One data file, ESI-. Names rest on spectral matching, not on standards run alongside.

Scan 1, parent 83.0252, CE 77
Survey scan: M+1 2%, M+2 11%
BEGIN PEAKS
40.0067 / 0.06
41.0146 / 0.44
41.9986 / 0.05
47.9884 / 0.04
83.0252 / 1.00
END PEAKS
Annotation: Likely formula C3H4N2O ([M-H]-, ion C3H3N2O-). (p = 0.98). RT 9.9 min.
Possible structures for C3H4N2O [M-H]- (probability): N-cyanoacetamide, CC(=O)NC#N 0.32; not listed 0.68
Peaks: 83.0252 = C3H3N2O- precursor; 41.9986 = CNO- (C2H3N lost)

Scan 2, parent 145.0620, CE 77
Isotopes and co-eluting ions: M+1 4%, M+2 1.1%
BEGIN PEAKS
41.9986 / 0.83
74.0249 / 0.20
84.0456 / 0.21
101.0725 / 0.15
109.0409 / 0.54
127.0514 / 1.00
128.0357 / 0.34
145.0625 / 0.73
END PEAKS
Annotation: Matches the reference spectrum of Glutamine. Formula C5H10N2O3, ion [M-H]-, structure NC(=O)CCC(N)C(=O)O. Could also be Ala-gly (CC(N)C(=O)NCC(=O)O). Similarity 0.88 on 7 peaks. RT 9.9 min.
Peaks: 145.0625 = C5H9N2O3- precursor; 128.0357 = C5H6NO3- (NH3 lost); 127.0514 = C5H7N2O2- (H2O lost); 109.0409 = C5H5N2O- (2 H2O lost); 101.0725 = C4H9N2O- (CO2 lost); 84.0456 = C4H6NO- (CH3NO2 lost); 74.0249 = C2H4NO2- (C3H5NO lost)

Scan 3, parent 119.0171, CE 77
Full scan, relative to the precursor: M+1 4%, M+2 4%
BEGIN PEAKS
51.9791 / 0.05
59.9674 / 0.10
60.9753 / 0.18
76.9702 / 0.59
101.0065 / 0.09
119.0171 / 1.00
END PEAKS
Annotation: Ion formula probably C4H7O2S-. Class: Sulfonyls. (p = 0.51). RT 10.2 min.
Peaks: 119.0171 = C4H7O2S- precursor; 101.0065 = C4H5OS- (H2O lost); 76.9702 = CHO2S- (C3H6 lost); 60.9753 = CHOS- (C3H6O lost)

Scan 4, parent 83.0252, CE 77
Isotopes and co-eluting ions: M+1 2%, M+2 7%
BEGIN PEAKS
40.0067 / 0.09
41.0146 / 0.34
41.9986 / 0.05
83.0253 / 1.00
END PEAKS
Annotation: Likely formula C3H4N2O ([M-H]-, ion C3H3N2O-). (p = 0.98). RT 10.1 min.
Possible structures for C3H4N2O [M-H]- (probability): N-cyanoacetamide, CC(=O)NC#N 0.32; not listed 0.68
Peaks: 83.0253 = C3H3N2O- precursor; 41.9986 = CNO- (C2H3N lost)

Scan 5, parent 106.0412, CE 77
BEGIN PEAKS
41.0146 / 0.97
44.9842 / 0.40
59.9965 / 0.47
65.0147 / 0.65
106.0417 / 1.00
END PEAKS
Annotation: Likely formula C5H5N3 ([M-H]-, ion C5H4N3-). (p = 0.93). RT 10.0 min.
Peaks: 106.0417 = C5H4N3- precursor; 65.0147 = C3HN2- (C2H3N lost)

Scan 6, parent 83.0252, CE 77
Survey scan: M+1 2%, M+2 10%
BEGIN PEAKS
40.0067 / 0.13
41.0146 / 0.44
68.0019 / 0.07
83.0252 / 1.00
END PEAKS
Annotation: Likely formula C3H4N2O ([M-H]-, ion C3H3N2O-). (p = 0.99). RT 10.3 min.
Possible structures for C3H4N2O [M-H]- (probability): N-cyanoacetamide, CC(=O)NC#N 0.43; not listed 0.57
Peaks: 83.0252 = C3H3N2O- precursor; 68.0019 = C2N2O-•

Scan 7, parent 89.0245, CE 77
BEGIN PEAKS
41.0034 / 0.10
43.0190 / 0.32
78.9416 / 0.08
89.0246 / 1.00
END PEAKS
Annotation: The ion is C3H5O3-. (p = 1.00). RT 10.6 min.
Peaks: 89.0246 = C3H5O3- precursor; 43.0190 = C2H3O- (CH2O2 lost); 41.0034 = C2HO- (CH4O2 lost)

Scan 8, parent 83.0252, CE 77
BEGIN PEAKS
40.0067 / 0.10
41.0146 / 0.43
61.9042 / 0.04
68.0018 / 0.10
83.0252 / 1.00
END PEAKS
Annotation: Likely formula C3H4N2O ([M-H]-, ion C3H3N2O-). (p = 0.99). RT 10.0 min.
Possible structures for C3H4N2O [M-H]- (probability): N-cyanoacetamide, CC(=O)NC#N 0.43; not listed 0.57
Peaks: 83.0252 = C3H3N2O- precursor; 68.0018 = C2N2O-•

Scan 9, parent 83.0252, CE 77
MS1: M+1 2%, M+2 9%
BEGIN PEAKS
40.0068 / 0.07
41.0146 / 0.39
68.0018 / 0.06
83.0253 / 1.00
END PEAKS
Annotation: Likely formula C3H4N2O ([M-H]-, ion C3H3N2O-). (p = 0.99). RT 9.8 min.
Possible structures for C3H4N2O [M-H]- (probability): N-cyanoacetamide, CC(=O)NC#N 0.43; not listed 0.57
Peaks: 83.0253 = C3H3N2O- precursor; 68.0018 = C2N2O-•

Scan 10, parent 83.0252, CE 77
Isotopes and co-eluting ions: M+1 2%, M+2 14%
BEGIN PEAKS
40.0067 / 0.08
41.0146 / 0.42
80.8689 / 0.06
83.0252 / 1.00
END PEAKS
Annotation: The ion is C3H3N2O-. (p = 1.00). RT 10.6 min.
Possible structures for C3H4N2O [M-H]- (probability): 1,3-Dihydroimidazol-2-one, O=c1[nH]cc[nH]1 0.28; Cyanoacetamide, N#CCC(N)=O 0.05; 4H-1,3-oxazol-5-imine, N=C1CN=CO1 0.04; not listed 0.63

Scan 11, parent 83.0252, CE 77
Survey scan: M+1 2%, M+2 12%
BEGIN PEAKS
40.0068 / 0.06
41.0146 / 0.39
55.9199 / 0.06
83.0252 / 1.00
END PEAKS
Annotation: The ion is C3H3N2O-. (p = 1.00). RT 10.3 min.
Possible structures for C3H4N2O [M-H]- (probability): 1,3-Dihydroimidazol-2-one, O=c1[nH]cc[nH]1 0.28; Cyanoacetamide, N#CCC(N)=O 0.04; 4H-1,3-oxazol-5-imine, N=C1CN=CO1 0.03; not listed 0.65

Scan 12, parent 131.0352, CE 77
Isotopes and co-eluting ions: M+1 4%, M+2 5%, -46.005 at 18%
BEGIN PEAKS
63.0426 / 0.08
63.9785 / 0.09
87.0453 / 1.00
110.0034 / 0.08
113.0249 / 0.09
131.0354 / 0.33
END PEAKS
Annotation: The ion is C5H7O4-. (p = 1.00). RT 10.5 min.
Peaks: 131.0354 = C5H7O4- precursor; 113.0249 = C5H5O3- (H2O lost); 87.0453 = C4H7O2- (CO2 lost)

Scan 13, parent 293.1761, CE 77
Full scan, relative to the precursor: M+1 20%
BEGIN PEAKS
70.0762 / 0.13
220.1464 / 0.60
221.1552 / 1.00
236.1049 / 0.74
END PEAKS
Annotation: Likely formula C17H26O4 ([M-H]-, ion C17H25O4-). (p = 0.97). RT 10.3 min.
Possible structures for C17H26O4 [M-H]- (probability): CC(C)(C)C1=CC(O)(CCC(=O)O)C=C(C(C)(C)C)C1=O 0.36; CCOC(=O)C1=CC(O)(C(C)(C)C)C(=O)C(C(C)(C)C)=C1 0.04; (3,5-ditert-butyl-4-hydroxyphenyl) 3-hydroxypropanoate, CC(C)(C)c1cc(OC(=O)CCO)cc(C(C)(C)C)c1O 0.04; not listed 0.56
Peaks: 236.1049 = C13H16O4-•; 221.1552 = C14H21O2- (C3H4O2 lost); 220.1464 = C14H20O2-•

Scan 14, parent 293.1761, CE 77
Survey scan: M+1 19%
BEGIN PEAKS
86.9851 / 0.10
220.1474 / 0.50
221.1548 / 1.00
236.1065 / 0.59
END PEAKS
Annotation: Likely formula C17H26O4 ([M-H]-, ion C17H25O4-). (p = 0.97). RT 10.6 min.
Possible structures for C17H26O4 [M-H]- (probability): CC(C)(C)C1=CC(O)(CCC(=O)O)C=C(C(C)(C)C)C1=O 0.36; CCOC(=O)C1=CC(O)(C(C)(C)C)C(=O)C(C(C)(C)C)=C1 0.04; (3,5-ditert-butyl-4-hydroxyphenyl) 3-hydroxypropanoate, CC(C)(C)c1cc(OC(=O)CCO)cc(C(C)(C)C)c1O 0.04; not listed 0.56
Peaks: 236.1065 = C13H16O4-•; 221.1548 = C14H21O2- (C3H4O2 lost); 220.1474 = C14H20O2-•

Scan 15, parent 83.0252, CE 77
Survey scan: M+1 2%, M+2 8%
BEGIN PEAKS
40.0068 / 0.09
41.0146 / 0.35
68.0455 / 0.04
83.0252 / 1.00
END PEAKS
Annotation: The ion is C3H3N2O-. (p = 1.00). RT 10.7 min.
Possible structures for C3H4N2O [M-H]- (probability): 1,3-Dihydroimidazol-2-one, O=c1[nH]cc[nH]1 0.28; Cyanoacetamide, N#CCC(N)=O 0.05; 4H-1,3-oxazol-5-imine, N=C1CN=CO1 0.04; not listed 0.63

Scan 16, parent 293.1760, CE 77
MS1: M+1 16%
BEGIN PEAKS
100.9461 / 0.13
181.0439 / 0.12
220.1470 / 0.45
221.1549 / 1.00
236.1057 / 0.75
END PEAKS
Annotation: The ion is C17H25O4-. (p = 1.00). RT 10.0 min.
Peaks: 236.1057 = C13H16O4-•; 221.1549 = C14H21O2- (C3H4O2 lost); 220.1470 = C14H20O2-•

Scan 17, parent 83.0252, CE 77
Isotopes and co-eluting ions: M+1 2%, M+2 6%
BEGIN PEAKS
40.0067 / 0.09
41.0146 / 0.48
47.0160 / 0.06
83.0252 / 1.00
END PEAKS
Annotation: The ion is C3H3N2O-. (p = 1.00). RT 10.1 min.
Possible structures for C3H4N2O [M-H]- (probability): 1,3-Dihydroimidazol-2-one, O=c1[nH]cc[nH]1 0.28; Cyanoacetamide, N#CCC(N)=O 0.05; 4H-1,3-oxazol-5-imine, N=C1CN=CO1 0.05; not listed 0.62

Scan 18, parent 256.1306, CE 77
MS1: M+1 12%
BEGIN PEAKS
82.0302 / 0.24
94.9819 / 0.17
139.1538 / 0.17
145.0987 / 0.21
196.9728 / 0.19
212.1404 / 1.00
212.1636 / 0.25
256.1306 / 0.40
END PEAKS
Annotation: Likely formula C11H19N3O4 ([M-H]-, ion C11H18N3O4-). (p = 0.95). RT 10.4 min.
Possible structures for C11H19N3O4 [M-H]- (probability): PyroGlu-Lys, NCCCCC(NC(=O)C1CCC(=O)N1)C(=O)O 0.48; not listed 0.52
Peaks: 256.1306 = C11H18N3O4- precursor; 212.1404 = C10H18N3O2- (CO2 lost); 145.0987 = C6H13N2O2-; 82.0302 = C4H4NO-

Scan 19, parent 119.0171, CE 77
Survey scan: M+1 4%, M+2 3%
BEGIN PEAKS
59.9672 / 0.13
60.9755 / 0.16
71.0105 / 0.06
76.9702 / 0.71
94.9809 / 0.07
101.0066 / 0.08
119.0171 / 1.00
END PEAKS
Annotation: Ion formula probably C4H7O2S-. (p = 0.51). RT 10.6 min.
Peaks: 119.0171 = C4H7O2S- precursor; 101.0066 = C4H5OS- (H2O lost); 76.9702 = CHO2S- (C3H6 lost); 60.9755 = CHOS- (C3H6O lost)

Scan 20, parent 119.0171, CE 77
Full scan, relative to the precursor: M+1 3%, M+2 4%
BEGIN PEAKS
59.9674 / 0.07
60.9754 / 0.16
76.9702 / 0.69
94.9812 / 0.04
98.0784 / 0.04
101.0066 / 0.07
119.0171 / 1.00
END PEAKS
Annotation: Ion formula probably C4H7O2S-. Class: Sulfonyls. (p = 0.51). RT 10.0 min.
Peaks: 119.0171 = C4H7O2S- precursor; 101.0066 = C4H5OS- (H2O lost); 76.9702 = CHO2S- (C3H6 lost); 60.9754 = CHOS- (C3H6O lost)

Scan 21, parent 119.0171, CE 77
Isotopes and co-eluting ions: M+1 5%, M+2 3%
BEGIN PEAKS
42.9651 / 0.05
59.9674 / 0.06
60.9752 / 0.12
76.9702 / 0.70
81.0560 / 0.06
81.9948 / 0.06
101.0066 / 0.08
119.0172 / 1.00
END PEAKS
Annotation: Ion formula probably C4H7O2S-. (p = 0.51). RT 10.3 min.
Peaks: 119.0172 = C4H7O2S- precursor; 101.0066 = C4H5OS- (H2O lost); 76.9702 = CHO2S- (C3H6 lost); 60.9752 = CHOS- (C3H6O lost)

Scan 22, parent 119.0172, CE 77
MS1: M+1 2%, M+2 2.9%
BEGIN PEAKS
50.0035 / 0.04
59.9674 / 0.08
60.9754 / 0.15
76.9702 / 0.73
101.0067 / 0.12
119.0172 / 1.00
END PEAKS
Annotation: Ion formula probably C4H7O2S-. (p = 0.51). RT 9.9 min.
Peaks: 119.0172 = C4H7O2S- precursor; 101.0067 = C4H5OS- (H2O lost); 76.9702 = CHO2S- (C3H6 lost); 60.9754 = CHOS- (C3H6O lost)

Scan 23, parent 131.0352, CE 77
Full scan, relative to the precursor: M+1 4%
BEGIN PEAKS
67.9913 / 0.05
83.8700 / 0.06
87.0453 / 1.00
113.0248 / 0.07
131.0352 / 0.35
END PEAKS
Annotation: Likely formula C5H8O4 ([M-H]-, ion C5H7O4-). (p = 0.99). RT 10.8 min.
Possible structures for C5H8O4 [M-H]- (probability): Glutaric acid, O=C(O)CCCC(=O)O 0.36; 2-hydroxy-2-methyl-3-oxobutanoic acid, CC(=O)C(C)(O)C(=O)O 0.05; not listed 0.59
Peaks: 131.0352 = C5H7O4- precursor; 113.0248 = C5H5O3- (H2O lost); 87.0453 = C4H7O2- (CO2 lost)

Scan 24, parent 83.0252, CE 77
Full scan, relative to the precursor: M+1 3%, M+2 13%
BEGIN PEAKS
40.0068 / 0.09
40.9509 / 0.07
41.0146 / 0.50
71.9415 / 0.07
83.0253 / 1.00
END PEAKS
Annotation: The ion is C3H3N2O-. (p = 1.00). RT 10.6 min.
Possible structures for C3H4N2O [M-H]- (probability): 1,3-Dihydroimidazol-2-one, O=c1[nH]cc[nH]1 0.28; 4H-1,3-oxazol-5-imine, N=C1CN=CO1 0.06; Cyanoacetamide, N#CCC(N)=O 0.05; not listed 0.61

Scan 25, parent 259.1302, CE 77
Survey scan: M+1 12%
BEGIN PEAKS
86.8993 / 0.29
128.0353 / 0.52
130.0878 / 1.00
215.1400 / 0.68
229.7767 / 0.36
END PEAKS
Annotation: The ion is C11H19N2O5-. (p = 0.98). RT 10.5 min.
Peaks: 215.1400 = C10H19N2O3- (CO2 lost); 130.0878 = C6H12NO2-; 128.0353 = C5H6NO3-

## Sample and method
Organism or sample type: Escherichia coli
Mass spectrometer: Thermo Orbitrap Exploris 240
Strain: clinical isolate
Dose: 4x MIC
Material: bacterial cell pellet
Time: 2 h
Data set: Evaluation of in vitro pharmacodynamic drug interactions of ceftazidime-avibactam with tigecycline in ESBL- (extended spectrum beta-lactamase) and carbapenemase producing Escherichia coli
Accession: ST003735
